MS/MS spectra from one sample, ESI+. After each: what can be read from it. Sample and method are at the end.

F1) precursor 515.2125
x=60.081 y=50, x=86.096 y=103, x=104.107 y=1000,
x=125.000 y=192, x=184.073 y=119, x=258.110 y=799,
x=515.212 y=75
The ion is C16H41N2O12P2+. Estimated probability 0.96. Observed at 512 s. Collision energy 40.
Annotated peaks: 515.212: C16H41N2O12P2+ precursor | 258.110: C8H21NO6P+ | 184.073: C5H15NO4P+ | 125.000: C2H6O4P+ | 104.107: C5H14NO+ | 86.096: C5H12N+ | 60.081: C3H10N+

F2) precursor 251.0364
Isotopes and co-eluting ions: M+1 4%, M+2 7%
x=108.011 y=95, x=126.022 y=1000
The ion is C4H15N2O6S2+. Estimated probability 0.96. Observed at 513 s. Collision energy 40.
Annotated peaks: 126.022: C2H8NO3S+ (loss of C2H7NO3S) | 108.011: C2H6NO2S+ (loss of C2H9NO4S)

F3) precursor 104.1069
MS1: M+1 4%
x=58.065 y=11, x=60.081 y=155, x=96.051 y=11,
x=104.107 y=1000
The ion is C5H14NO+. Possibly formed in the source. Estimated probability 1.00. Observed at 514 s. Collision energy 40.
Annotated peaks: 104.107: C5H14NO+ precursor | 60.081: C3H10N+ (loss of C2H4O) | 58.065: C3H8N+ (loss of C2H6O)

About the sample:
Instrument: Thermo Q Exactive HF-X Orbitrap
Study design: Untargeted metabolomics of mouse cortex and hippocampus compares normal daily sleep, rebound sleep after gentle sleep deprivation, and sickness sleep after LPS injection. All samples were collected at the same time of day to remove circadian effects.
Method: data-dependent MS/MS, positive mode
Run type: pooled QC
Run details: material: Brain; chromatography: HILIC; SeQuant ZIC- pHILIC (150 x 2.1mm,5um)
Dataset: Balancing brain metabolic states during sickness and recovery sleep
